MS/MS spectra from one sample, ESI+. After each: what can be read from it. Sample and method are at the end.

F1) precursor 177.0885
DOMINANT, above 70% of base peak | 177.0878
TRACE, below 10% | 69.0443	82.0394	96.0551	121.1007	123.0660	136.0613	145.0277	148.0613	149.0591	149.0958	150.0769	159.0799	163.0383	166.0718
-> Composition C7H9N6+; not identified further. RT = 6.3 min.
Fragment ions: 177.0878 = C7H9N6+ precursor; 150.0769 = C6H8N5+ (HCN lost); 148.0613 = C6H6N5+ (CH3N lost); 136.0613 = C5H6N5+ (C2H3N lost); 123.0660 = C5H7N4+ (C2H2N2 lost); 96.0551 = C4H6N3+ (C3H3N3 lost); 82.0394 = C3H4N3+ (C4H5N3 lost); 69.0443 = C3H5N2+

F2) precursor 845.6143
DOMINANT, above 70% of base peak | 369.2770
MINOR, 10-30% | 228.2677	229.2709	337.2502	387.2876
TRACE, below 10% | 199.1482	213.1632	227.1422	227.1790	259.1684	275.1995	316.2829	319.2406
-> Composition C50H85O10+; not identified further. Class: Steroids and steroid derivatives. RT = 8.8 min.
Fragment ions: 387.2876 = C25H39O3+; 369.2770 = C25H37O2+; 337.2502 = C24H33O+; 319.2406 = C24H31+
Structure candidates for C25H42O5 [2M+H]+, most likely first: Cholic Acid, Methyl Ester, COC(=O)CCC(C)C1CCC2C3C(O)CC4CC(O)CCC4(C)C3CC(O)C12C: 30%; something else: 70%

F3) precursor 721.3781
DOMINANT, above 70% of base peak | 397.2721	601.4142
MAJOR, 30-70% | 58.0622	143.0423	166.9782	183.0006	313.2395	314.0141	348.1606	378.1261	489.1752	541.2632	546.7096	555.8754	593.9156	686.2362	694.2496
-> No confident match or formula. RT = 12.2 min

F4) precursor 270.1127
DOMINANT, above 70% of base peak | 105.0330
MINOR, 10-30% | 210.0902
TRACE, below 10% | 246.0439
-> Composition C16H16NO3+; not identified further. RT = 8.1 min.
Fragment ions: 210.0902 = C14H12NO+ (C2H4O2 lost); 105.0330 = C7H5O+

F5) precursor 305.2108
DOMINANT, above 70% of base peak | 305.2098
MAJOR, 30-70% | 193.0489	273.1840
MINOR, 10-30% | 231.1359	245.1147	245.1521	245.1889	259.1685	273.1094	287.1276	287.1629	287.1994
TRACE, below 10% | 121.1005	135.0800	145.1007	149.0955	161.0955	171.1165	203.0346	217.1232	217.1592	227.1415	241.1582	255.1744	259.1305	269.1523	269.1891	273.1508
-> Composition C19H29O3+; not identified further. RT = 15.9 min.
Fragment ions: 305.2098 = C19H29O3+ precursor; 287.1994 = C19H27O2+ (H2O lost); 273.1840 = C18H25O2+ (CH4O lost); 269.1891 = C19H25O+ (2 H2O lost); 259.1685 = C17H23O2+ (C2H6O lost); 245.1889 = C17H25O+ (C2H4O2 lost); 245.1521 = C16H21O2+ (C3H8O lost); 241.1582 = C17H21O+ (C2H8O2 lost); 227.1415 = C16H19O+ (C3H10O2 lost); 171.1165 = C13H15+; 161.0955 = C11H13O+; 149.0955 = C10H13O+; 145.1007 = C11H13+; 135.0800 = C9H11O+; 121.1005 = C9H13+

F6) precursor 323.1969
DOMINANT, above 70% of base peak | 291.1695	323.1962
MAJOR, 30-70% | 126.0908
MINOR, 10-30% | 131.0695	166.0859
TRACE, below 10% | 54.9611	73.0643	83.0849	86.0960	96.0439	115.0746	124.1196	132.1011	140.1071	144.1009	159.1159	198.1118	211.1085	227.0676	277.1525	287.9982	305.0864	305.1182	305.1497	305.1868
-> Likely formula C17H26N2O4 ([M+H]+, ion C17H27N2O4+). RT = 5.6 min.
Fragment ions: 323.1962 = C17H27N2O4+ precursor; 291.1695 = C16H23N2O3+ (CH4O lost); 198.1118 = C10H16NO3+; 166.0859 = C9H12NO2+; 131.0695 = C6H11O3+; 126.0908 = C7H12NO+; 96.0439 = C5H6NO+; 83.0849 = C6H11+; 73.0643 = C4H9O+

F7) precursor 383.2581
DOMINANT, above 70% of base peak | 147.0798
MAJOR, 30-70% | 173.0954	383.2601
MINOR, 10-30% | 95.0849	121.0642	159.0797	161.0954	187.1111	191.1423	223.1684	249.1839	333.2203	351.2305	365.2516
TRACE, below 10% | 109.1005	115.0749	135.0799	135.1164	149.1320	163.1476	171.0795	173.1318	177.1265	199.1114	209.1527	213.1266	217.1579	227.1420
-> Composition C25H35O3+; not identified further. Class: Steroids and steroid derivatives. RT = 9.1 min.
Fragment ions: 383.2601 = C25H35O3+ precursor; 351.2305 = C24H31O2+ (CH4O lost); 333.2203 = C24H29O+ (CH6O2 lost); 249.1839 = C16H25O2+; 227.1420 = C16H19O+; 223.1684 = C14H23O2+; 217.1579 = C15H21O+; 213.1266 = C15H17O+; 209.1527 = C13H21O2+; 199.1114 = C14H15O+; 191.1423 = C13H19O+; 187.1111 = C13H15O+; 177.1265 = C12H17O+; 173.1318 = C13H17+; 173.0954 = C12H13O+; 171.0795 = C12H11O+; 163.1476 = C12H19+; 161.0954 = C11H13O+; 159.0797 = C11H11O+; 149.1320 = C11H17+; 147.0798 = C10H11O+; 135.1164 = C10H15+; 135.0799 = C9H11O+; 121.0642 = C8H9O+; 115.0749 = C6H11O2+; 109.1005 = C8H13+; 95.0849 = C7H11+

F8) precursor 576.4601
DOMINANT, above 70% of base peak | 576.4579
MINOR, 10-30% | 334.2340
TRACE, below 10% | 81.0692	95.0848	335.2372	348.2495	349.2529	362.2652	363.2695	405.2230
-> Likely formula C33H63NO5 ([M+Na]+, ion C33H63NNaO5+). Class: Carboxylic acids and derivatives. RT = 13.2 min.
Fragment ions: 576.4579 = C33H63NNaO5+ precursor; 362.2652 = C20H37NNaO3+; 348.2495 = C19H35NNaO3+; 334.2340 = C18H33NNaO3+; 95.0848 = C7H11+; 81.0692 = C6H9+
Structure candidates for C33H63NO5 [M+Na]+, most likely first: NAGly 15:0/16:0, CCCCCCCCCCCCCCC(=O)OC(CCCCCCCC)CCCCCCC(=O)NCC(=O)O: 19%; Topostin B-553, CCCCCCCCCCCCCC(CC(=O)NCC(=O)O)OC(=O)CCCCCCCCCCCC(C)C: 6%; CC(C)CCCCCCCCCCCC(=O)OC(CCCCCCCCCCC(C)C)CC(=O)NCC(=O)O: 3%; something else: 72%

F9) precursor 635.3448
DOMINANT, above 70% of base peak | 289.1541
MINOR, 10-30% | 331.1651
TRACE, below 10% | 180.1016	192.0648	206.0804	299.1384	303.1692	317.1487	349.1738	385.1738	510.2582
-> Likely formula C35H46N4O7 ([M+H]+, ion C35H47N4O7+). Class: Tetrapyrroles and derivatives. RT = 8.1 min.
Fragment ions: 510.2582 = C28H36N3O6+; 385.1738 = C21H25N2O5+; 303.1692 = C17H23N2O3+; 299.1384 = C17H19N2O3+; 289.1541 = C16H21N2O3+; 206.0804 = C11H12NO3+; 192.0648 = C10H10NO3+; 180.1016 = C10H14NO2+

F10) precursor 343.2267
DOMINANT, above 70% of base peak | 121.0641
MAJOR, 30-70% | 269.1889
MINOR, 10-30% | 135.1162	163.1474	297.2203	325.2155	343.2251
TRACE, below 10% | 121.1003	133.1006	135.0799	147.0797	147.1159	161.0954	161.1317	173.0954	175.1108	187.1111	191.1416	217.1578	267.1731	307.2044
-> Likely formula C22H30O3 ([M+H]+, ion C22H31O3+). Class: Steroids and steroid derivatives. RT = 8.3 min.
Fragment ions: 343.2251 = C22H31O3+ precursor; 325.2155 = C22H29O2+ (H2O lost); 307.2044 = C22H27O+ (2 H2O lost); 297.2203 = C21H29O+ (CH2O2 lost); 269.1889 = C19H25O+ (C3H6O2 lost); 267.1731 = C19H23O+ (C3H8O2 lost); 173.0954 = C12H13O+; 163.1474 = C12H19+; 161.0954 = C11H13O+; 147.0797 = C10H11O+; 135.1162 = C10H15+; 135.0799 = C9H11O+; 121.0641 = C8H9O+
Structure candidates for C22H30O3 [M+H]+, most likely first: 3-oxo-23,24-bisnorchola-1,4-dien-22-oate, CC(C(=O)O)C1CCC2C3CCC4=CC(=O)C=CC4(C)C3CCC12C: 34%; something else: 66%

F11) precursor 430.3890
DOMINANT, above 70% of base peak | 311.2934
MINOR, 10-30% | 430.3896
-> Composition C25H52NO4+; not identified further. RT = 9.6 min.
Fragment ions: 430.3896 = C25H52NO4+ precursor; 311.2934 = C20H39O2+

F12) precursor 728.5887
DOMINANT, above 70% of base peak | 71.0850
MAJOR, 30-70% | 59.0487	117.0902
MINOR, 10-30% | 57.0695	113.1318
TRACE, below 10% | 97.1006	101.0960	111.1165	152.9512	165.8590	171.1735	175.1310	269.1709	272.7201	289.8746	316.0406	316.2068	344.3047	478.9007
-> Likely formula C38H78O11 ([M+NH4]+, ion C38H82NO11+). Class: Organooxygen compounds. RT = 11.3 min.
Fragment ions: 171.1735 = C11H23O+; 117.0902 = C6H13O2+; 113.1318 = C8H17+; 101.0960 = C6H13O+; 97.1006 = C7H13+; 71.0850 = C5H11+; 59.0487 = C3H7O+; 57.0695 = C4H9+
Structure candidates for C38H78O11 [M+NH4]+, most likely first: CCCCCCCCOC(C)COC(C)COC(C)COC(C)COC(C)COC(C)COC(C)COC(C)COC(C)COC(C)CO: 14%; CCCCCCCCOCC(C)OCC(C)OCC(C)OCC(C)OCC(C)OCC(C)OCC(C)OCC(C)OCC(C)OCC(C)O (in silico): 9%; something else: 77%

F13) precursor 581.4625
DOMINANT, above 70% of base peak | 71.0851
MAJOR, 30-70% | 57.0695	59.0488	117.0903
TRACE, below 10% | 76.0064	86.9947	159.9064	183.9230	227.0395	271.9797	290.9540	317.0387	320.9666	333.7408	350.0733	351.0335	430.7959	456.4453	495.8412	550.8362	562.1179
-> Composition C31H65O9+; not identified further. This ion alone may not settle the call. RT = 10.7 min.
Fragment ions: 117.0903 = C6H13O2+; 71.0851 = C5H11+; 59.0488 = C3H7O+; 57.0695 = C4H9+

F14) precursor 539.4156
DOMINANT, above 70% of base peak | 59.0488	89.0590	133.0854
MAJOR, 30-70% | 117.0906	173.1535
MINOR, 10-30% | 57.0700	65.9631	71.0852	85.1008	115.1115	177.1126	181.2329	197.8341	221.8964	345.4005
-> Likely formula C28H58O9 ([M+H]+, ion C28H59O9+). RT = 9.8 min.
Fragment ions: 173.1535 = C10H21O2+; 133.0854 = C6H13O3+; 117.0906 = C6H13O2+; 115.1115 = C7H15O+; 89.0590 = C4H9O2+; 85.1008 = C6H13+; 71.0852 = C5H11+; 59.0488 = C3H7O+; 57.0700 = C4H9+
Structure candidates for C28H58O9 [M+H]+, most likely first: Octaethylene glycol monododecyl ether, CCCCCCCCCCCCOCCOCCOCCOCCOCCOCCOCCOCCO: 30%; CCCCOCC(C)OCC(C)OCC(C)OCC(C)OCC(C)OCC(C)OCC(C)OCC(C)O: 9%; CCCCOC(C)COC(C)COC(C)COC(C)COC(C)COC(C)COC(C)COC(C)CO: 4%; something else: 57%

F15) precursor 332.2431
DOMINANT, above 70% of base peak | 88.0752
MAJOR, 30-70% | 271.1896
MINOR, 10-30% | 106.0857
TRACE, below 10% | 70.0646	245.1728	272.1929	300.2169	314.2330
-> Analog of Lauryl diethanolamide (CCCCCCCCCCCC(=O)N(CCO)CCO); mass difference +43.9898, +CO2. Likely C17H33NO5, observed as [M+H]+. Probably a carboxyl group added; the site is not known. The formula is firmer than the structure. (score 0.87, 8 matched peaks). RT = 6.8 min.
Fragment ions: 271.1896 = C15H27O4+ (C2H7NO lost); 106.0857 = C4H12NO2+; 88.0752 = C4H10NO+; 70.0646 = C4H8N+

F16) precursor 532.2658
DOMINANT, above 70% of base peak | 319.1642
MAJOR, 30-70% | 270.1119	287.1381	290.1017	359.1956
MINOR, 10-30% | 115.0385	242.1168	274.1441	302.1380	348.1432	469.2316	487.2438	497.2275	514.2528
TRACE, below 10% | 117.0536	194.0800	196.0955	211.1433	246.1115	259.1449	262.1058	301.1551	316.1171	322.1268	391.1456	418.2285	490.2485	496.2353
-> Likely formula C27H37N3O8 ([M+H]+, ion C27H38N3O8+). RT = 6.5 min.
Fragment ions: 514.2528 = C27H36N3O7+ (H2O lost); 497.2275 = C27H33N2O7+ (H2O + NH3 lost); 469.2316 = C26H33N2O6+ (CH5NO2 lost); 359.1956 = C20H27N2O4+; 348.1432 = C18H22NO6+; 322.1268 = C16H20NO6+; 319.1642 = C17H23N2O4+; 316.1171 = C17H18NO5+; 302.1380 = C17H20NO4+; 290.1017 = C15H16NO5+; 287.1381 = C16H19N2O3+; 270.1119 = C16H16NO3+; 262.1058 = C14H16NO4+; 246.1115 = C14H16NO3+; 242.1168 = C15H16NO2+; 211.1433 = C11H19N2O2+; 196.0955 = C10H14NO3+; 194.0800 = C10H12NO3+; 117.0536 = C5H9O3+; 115.0385 = C5H7O3+

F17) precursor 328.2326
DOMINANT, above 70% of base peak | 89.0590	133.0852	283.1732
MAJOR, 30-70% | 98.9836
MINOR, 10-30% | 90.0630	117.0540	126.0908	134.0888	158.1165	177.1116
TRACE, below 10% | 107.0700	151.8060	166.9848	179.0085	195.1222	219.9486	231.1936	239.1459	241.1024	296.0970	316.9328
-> Likely formula C14H30O7 ([M+NH4]+, ion C14H34NO7+). Class: Organooxygen compounds. RT = 14.9 min.
Fragment ions: 283.1732 = C12H27O7+ (C2H7N lost); 231.1936 = C13H27O3+ (CH7NO4 lost); 195.1222 = C8H19O5+; 177.1116 = C8H17O4+; 158.1165 = C8H16NO2+; 133.0852 = C6H13O3+; 117.0540 = C5H9O3+; 107.0700 = C4H11O3+; 89.0590 = C4H9O2+
Structure candidates for C14H30O7 [M+NH4]+, most likely first: CCOCCOCCOCCOCCOCCOCCO: 29%; CCC(O)COCCOCCOCCOCCOCCO: 3%; something else: 68%

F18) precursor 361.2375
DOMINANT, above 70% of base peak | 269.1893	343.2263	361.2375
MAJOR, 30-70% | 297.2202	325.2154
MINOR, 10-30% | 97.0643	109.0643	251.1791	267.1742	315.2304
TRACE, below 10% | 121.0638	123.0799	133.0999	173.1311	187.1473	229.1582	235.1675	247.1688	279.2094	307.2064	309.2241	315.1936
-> Composition C22H33O4+; not identified further. Class: Steroids and steroid derivatives. RT = 7.1 min.
Fragment ions: 361.2375 = C22H33O4+ precursor; 343.2263 = C22H31O3+ (H2O lost); 325.2154 = C22H29O2+ (2 H2O lost); 315.2304 = C21H31O2+ (CH2O2 lost); 315.1936 = C20H27O3+ (C2H6O lost); 297.2202 = C21H29O+ (CH2O2 + H2O lost); 279.2094 = C21H27+ (CH6O4 lost); 269.1893 = C19H25O+ (C3H8O3 lost); 267.1742 = C19H23O+ (C3H10O3 lost); 251.1791 = C19H23+; 247.1688 = C16H23O2+; 229.1582 = C16H21O+; 187.1473 = C14H19+; 173.1311 = C13H17+; 123.0799 = C8H11O+; 121.0638 = C8H9O+; 109.0643 = C7H9O+; 97.0643 = C6H9O+

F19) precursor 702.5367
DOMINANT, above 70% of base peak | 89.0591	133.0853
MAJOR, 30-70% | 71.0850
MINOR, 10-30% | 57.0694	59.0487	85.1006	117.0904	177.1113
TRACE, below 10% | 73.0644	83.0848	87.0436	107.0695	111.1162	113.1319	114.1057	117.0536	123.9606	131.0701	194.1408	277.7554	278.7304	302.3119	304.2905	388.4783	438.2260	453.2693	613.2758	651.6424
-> Likely formula C35H72O12 ([M+NH4]+, ion C35H76NO12+). Class: Organooxygen compounds. RT = 10.2 min.
Fragment ions: 177.1113 = C8H17O4+; 133.0853 = C6H13O3+; 131.0701 = C6H11O3+; 117.0904 = C6H13O2+; 117.0536 = C5H9O3+; 113.1319 = C8H17+; 111.1162 = C8H15+; 107.0695 = C4H11O3+; 89.0591 = C4H9O2+; 87.0436 = C4H7O2+; 85.1006 = C6H13+; 83.0848 = C6H11+; 73.0644 = C4H9O+; 71.0850 = C5H11+; 59.0487 = C3H7O+; 57.0694 = C4H9+
Structure candidates for C35H72O12 [M+NH4]+, most likely first: CCCCCCCCCCCCCOCCOCCOCCOCCOCCOCCOCCOCCOCCOCCOCCO: 30%; CC(C)CCCCCCCCCCOCCOCCOCCOCCOCCOCCOCCOCCOCCOCCOCCO: 8%; something else: 62%

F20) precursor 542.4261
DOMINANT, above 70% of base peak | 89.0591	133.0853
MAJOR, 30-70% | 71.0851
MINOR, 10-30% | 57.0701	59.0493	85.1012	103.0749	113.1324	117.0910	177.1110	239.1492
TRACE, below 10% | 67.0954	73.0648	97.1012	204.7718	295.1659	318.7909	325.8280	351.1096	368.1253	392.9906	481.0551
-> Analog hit: Polidocanol | CCCCCCCCCCCCOCCOCCOCCOCCOCCOCCOCCOCCOCCO | [M+NH4]+ | delta -58.0419 | -C3H6O. Formula C27H56O9, [M+NH4]+. The link is tentative. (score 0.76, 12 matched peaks). RT = 9.7 min.
Fragment ions: 177.1110 = C8H17O4+; 133.0853 = C6H13O3+; 117.0910 = C6H13O2+; 113.1324 = C8H17+; 103.0749 = C5H11O2+; 97.1012 = C7H13+; 89.0591 = C4H9O2+; 85.1012 = C6H13+; 73.0648 = C4H9O+; 71.0851 = C5H11+; 59.0493 = C3H7O+; 57.0701 = C4H9+

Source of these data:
Source given for the study: environmental samples
Acquired on: LTQ Orbitrap Elite
This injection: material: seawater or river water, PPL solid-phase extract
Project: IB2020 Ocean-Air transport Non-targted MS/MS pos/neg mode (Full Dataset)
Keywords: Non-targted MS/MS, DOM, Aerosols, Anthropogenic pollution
